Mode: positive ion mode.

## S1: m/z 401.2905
strong (>30%): 57.070 [C4H9+] 95.086 [C7H11+] 71.086 [C5H11+] 127.039 [C6H7O3+] 81.034 [C5H5O+] 109.029 69.034 [C4H5O+] 85.029 [C4H5O2+] 109.101 [C8H13+] 83.086 [C6H11+] 81.070 [C6H9+] 85.101 [C6H13+] 97.028 [C5H5O2+] 383.279 123.117 [C9H15+]
medium (5-30%): 239.237 [C16H31O+] 69.070 [C5H9+] 67.055 [C5H7+] 97.101 [C7H13+] 99.044 [C5H7O2+] 145.050 [C6H9O4+] 137.132 [C10H17+] 57.034 [C3H5O+] 55.055 [C4H7+] 384.871 71.050 [C4H7O+] 66.002 76.062 50.907
ID: Level 3: related to the [M+H]+ ion of a known compound, CCCCCCCCCCCCCCCC(=O)OCC(O)c1oc(O)c(O)c1O, with +H2 -O (-13.9793 Da). So [M+H]+ of C22H40O6. Suggests a carbonyl reduced to CH2. Treat the relationship as a lead only. RT = 725 s

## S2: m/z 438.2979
strong (>30%): 266.285 [C18H36N+] 284.295 [C18H38NO+]
medium (5-30%): 438.298 [C21H45NO6P+ precursor] 420.288 [C21H43NO5P+] 84.081 [C5H10N+] 155.011 [C3H8O5P+]
weak (<5%): 364.262 [C18H39NO4P+] 83.086 [C6H11+] 69.070 97.101 [C7H13+] 58.066 98.984 [H4O4P+]
ID: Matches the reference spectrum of LPE O-16:1: C21H44NO6P, ion [M+H]+. Belongs to ether lysophosphatidylethanolamine. RT = 710 s

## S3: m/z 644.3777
strong (>30%): 341.305 [C21H41O3+] 188.092 [C8H14NO4+] 122.060 [C7H8NO+]
medium (5-30%): 152.071 [C8H10NO2+] 140.071 [C7H10NO2+] 220.037 [C7H11NO5P+] 106.065 [C7H8N+] 57.070 [C4H9+] 134.060 [C8H8NO+] 170.081 [C8H12NO3+] 206.103 [C8H16NO5+] 71.086 [C5H11+] 560.336 [C28H51NO8P+]
weak (<5%): 81.070 [C6H9+] 92.050 [C6H6N+] 276.063 [C10H15NO6P+] 95.086 [C7H11+] 542.324 [C28H49NO7P+] 85.101 79.054 294.075 124.076 109.102 86.060 95.049 68.050 67.055 96.044 91.054 83.086 94.065 97.101 80.050
ID: Likely formula C29H58NO12P ([M+H]+, ion C29H59NO12P+). Class: Glycerophospholipids. (p = 0.93). RT = 714 s.
Structure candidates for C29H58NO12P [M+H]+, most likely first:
- 0.19 CCCCCCCCCCCCCCCCCC(=O)OCC(O)COP(=O)(O)OCCNCC1(O)OCC(O)C(O)C1O
- 0.15 CCCCCCCCCCCCCCCCCC(=O)OC(CO)COP(=O)(O)OCCNCC1(O)OCC(O)C(O)C1O
- 0.66 not listed

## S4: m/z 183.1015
strong (>30%): 99.044 [C5H7O2+]
medium (5-30%): 127.039 [C6H7O3+] 57.070 [C4H9+] 81.034 [C5H5O+]
weak (<5%): 53.039 123.081
ID: The ion is C10H15O3+. (p = 1.00). RT = 723 s

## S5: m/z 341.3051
strong (>30%): 341.306 [C21H41O3+ precursor] 57.070 [C4H9+] 71.086 [C5H11+]
medium (5-30%): 85.101 [C6H13+] 95.086 [C7H11+] 81.070 [C6H9+] 109.101 [C8H13+] 57.034 [C3H5O+] 83.086 [C6H11+] 97.101 [C7H13+] 69.070 [C5H9+] 67.055 [C5H7+] 123.117 [C9H15+] 111.117 [C8H15+] 55.055 [C4H7+] 285.280 [C18H37O2+]
weak (<5%): 89.060 103.075 [C5H11O2+] 267.268 [C18H35O+] 137.133 [C10H17+] 97.065 117.091 135.117 99.117 101.060
ID: The ion is C21H41O3+. Class: Glycerolipids. (p = 1.00). RT = 722 s

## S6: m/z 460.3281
strong (>30%): 119.086 [C9H11+]
medium (5-30%): 135.080 [C9H11O+] 81.070 [C6H9+] 95.086 [C7H11+] 67.055 [C5H7+] 81.034 [C5H5O+] 97.029 [C5H5O2+] 69.034 [C4H5O+] 85.029 [C4H5O2+] 109.102 [C8H13+] 127.039 [C6H7O3+] 407.279 [C24H39O5+] 107.086 [C8H11+] 415.213 123.117 [C9H15+] 389.271 [C24H37O4+] 135.116 [C10H15+] 371.259 [C24H35O3+] 263.238 [C18H31O+] 83.086 [C6H11+]
weak (<5%): 93.071 [C7H9+] 111.044 [C6H7O2+] 163.149 [C12H19+] 109.029 [C6H5O2+] 131.086 [C10H11+] 121.101 [C9H13+] 189.163 79.055 419.709 133.101 257.770 99.044 458.342 67.052 69.071 82.055
ID: Likely formula C24H42O7 ([M+NH4]+, ion C24H46NO7+). (p = 0.91). RT = 713 s

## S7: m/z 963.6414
strong (>30%): 341.305 [C21H41O3+]
medium (5-30%): 62.061 [C2H8NO+] 482.325 [C23H49NO7P+] 464.315 310.310 [C20H40NO+] 155.010 [C3H8O5P+]
weak (<5%): 421.271 57.070 [C4H9+] 216.063 95.086 85.101 97.101
ID: The ion is C46H97N2O14P2+. Class: Glycerophospholipids. (p = 0.96). RT = 728 s

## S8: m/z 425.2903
strong (>30%): 81.070 [C6H9+] 95.086 [C7H11+] 67.055 [C5H7+] 93.070 [C7H9+] 81.034 109.101 [C8H13+] 371.258 [C24H35O3+] 121.101 [C9H13+] 69.034 389.269 [C24H37O4+] 131.086 [C10H11+] 105.070 [C8H9+] 69.070 [C5H9+]
medium (5-30%): 119.086 [C9H11+] 85.029 83.086 [C6H11+] 107.086 [C8H11+] 407.281 [C24H39O5+] 97.029 149.133 [C11H17+] 145.101 [C11H13+] 147.117 [C11H15+] 95.049 [C6H7O+] 123.117 [C9H15+] 127.039 79.055 [C6H7+] 135.117 [C10H15+] 159.117 [C12H15+] 97.101 [C7H13+] 97.065 [C6H9O+] 133.101 [C10H13+] 293.248 161.133 [C12H17+] 55.055 [C4H7+] 57.070 109.028
ID: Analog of Muronic acid (C=C1C(=O)OC(CCCCCCCCCCCCCC(C)=O)C1C(=O)O); mass difference +58.0419, +C3H6O. So [M+H]+ of C24H40O6. The link is tentative. RT = 713 s

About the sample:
Species: Bacteroides thetaiotaomicron
Mass spectrometer: Q Exactive
Preparation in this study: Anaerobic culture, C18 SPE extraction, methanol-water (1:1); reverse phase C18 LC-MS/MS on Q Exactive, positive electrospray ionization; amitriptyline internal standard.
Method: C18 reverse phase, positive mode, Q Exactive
Time: 0 h
Treatment: Mayonnaise extract
Strain: VPI-5482
Medium: PSB
Extract: C18 SPE, methanol-water (1:1)
Title: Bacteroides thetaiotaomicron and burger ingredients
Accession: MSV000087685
